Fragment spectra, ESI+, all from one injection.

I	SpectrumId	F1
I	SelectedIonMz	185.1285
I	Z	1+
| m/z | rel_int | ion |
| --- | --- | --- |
| 84.9599 | 3.92 |  |
| 98.0600 | 8.33 | C5H8NO+ (loss of C4H9NO) |
| 100.0757 | 6.71 | C5H10NO+ (loss of C4H7NO) |
| 125.1074 | 23.85 | C7H13N2+ (loss of C2H4O2) |
| 126.0914 | 100.00 | C7H12NO+ (loss of C2H5NO) |
| 127.0946 | 3.49 |  |
| 143.1180 | 11.09 | C7H15N2O+ (loss of C2H2O) |
| 185.1284 | 13.53 | precursor |
Interpretation: Composition C9H17N2O2+; not identified further. Observed at 0.8 min.

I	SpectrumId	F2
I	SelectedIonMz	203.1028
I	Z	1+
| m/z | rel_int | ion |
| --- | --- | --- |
| 58.0657 | 12.66 | C3H8N+ (loss of C5H7NO4) |
| 70.0655 | 13.77 | C4H8N+ (loss of C4H7NO4) |
| 85.0285 | 66.36 | C4H5O2+ (loss of C4H10N2O2) |
| 86.0600 | 12.35 | C4H8NO+ (loss of C4H7NO3) |
| 88.0393 | 11.05 | C3H6NO2+ (loss of C5H9NO2) |
| 100.0217 | 38.53 |  |
| 102.0549 | 29.98 | C4H8NO2+ (loss of C4H7NO2) |
| 114.0551 | 32.20 | C5H8NO2+ (loss of C3H7NO2) |
| 116.0706 | 35.33 | C5H10NO2+ (loss of C3H5NO2) |
| 118.0498 | 37.13 | C4H8NO3+ (loss of C4H7NO) |
| 132.0656 | 81.93 | C5H10NO3+ (loss of C3H5NO) |
| 157.0616 | 10.97 | C6H9N2O3+ (loss of C2H6O) |
| 158.1174 | 30.93 |  |
| 160.0605 | 100.00 | C6H10NO4+ (loss of C2H5N) |
Interpretation: Composition C8H15N2O4+; not identified further. Observed at 0.6 min.

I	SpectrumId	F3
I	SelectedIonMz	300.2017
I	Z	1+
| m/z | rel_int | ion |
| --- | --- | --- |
| 89.0599 | 100.00 | C4H9O2+ (*CCOCCO) |
| 95.1271 | 6.68 |  |
| 133.0860 | 32.64 | C6H13O3+ (*CCOCCOCCO) |
| 136.8224 | 7.99 |  |
| 259.0748 | 13.62 |  |
| 277.0862 | 9.52 |  |
| 283.1748 | 27.91 | C12H27O7+ (loss of NH3) |
Interpretation: C12H26O7, seen as [M+NH4]+; assigned to Hexaethylene glycol, OCCOCCOCCOCCOCCOCCO. Observed at 2.1 min.
Ranked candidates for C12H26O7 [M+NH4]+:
Hexaethylene glycol, OCCOCCOCCOCCOCCOCCO: 0.91
none of these: 0.09

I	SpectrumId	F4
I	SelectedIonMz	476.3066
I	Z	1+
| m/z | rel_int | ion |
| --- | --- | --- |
| 53.0649 | 5.45 |  |
| 87.0441 | 10.10 | C4H7O2+ |
| 89.0597 | 100.00 | C4H9O2+ (*CCOCCO) |
| 133.0858 | 62.79 | C6H13O3+ (*CCOCCOCCO) |
| 464.3211 | 8.53 |  |
Interpretation: C20H42O11, seen as [M+NH4]+; assigned to decaethylene glycol, OCCOCCOCCOCCOCCOCCOCCOCCOCCOCCO. Likely class: Organooxygen compounds. Observed at 2.8 min.
Ranked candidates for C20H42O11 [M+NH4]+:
decaethylene glycol, OCCOCCOCCOCCOCCOCCOCCOCCOCCOCCO: 0.91
COC(COCCOCCOCCOCCOCCOCCOCCOCCO)OC: 0.06
none of these: 0.03

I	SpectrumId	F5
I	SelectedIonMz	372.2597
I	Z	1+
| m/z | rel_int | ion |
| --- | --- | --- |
| 53.9616 | 6.23 |  |
| 63.0626 | 5.66 |  |
| 89.0598 | 100.00 | C4H9O2+ |
| 94.1306 | 7.15 |  |
| 133.0860 | 74.95 | C6H13O3+ |
| 159.0136 | 8.88 | C2H7O8+ |
| 177.1127 | 12.62 | C8H17O4+ (loss of C8H21NO4) |
| 204.1184 | 9.17 |  |
| 327.2021 | 41.14 | C14H31O8+ (loss of C2H7N) |
Interpretation: Likely formula C16H34O8 ([M+NH4]+, ion C16H38NO8+). Likely class: Organooxygen compounds. Observed at 2.4 min.
Ranked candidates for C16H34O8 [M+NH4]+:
CCOCCOCCOCCOCCOCCOCCOCCO: 0.20
none of these: 0.80

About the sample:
Source: Homo sapiens
Mass spectrometer: Q Exactive
This injection: clinical group: sleep deprivation; sampling clock time: 11:15; time: Visit1; extract: methanol-water (4:1); material: blood plasma; method: C18 positive mode Q Exactive
Study: ONR Primary - Human-Plasma
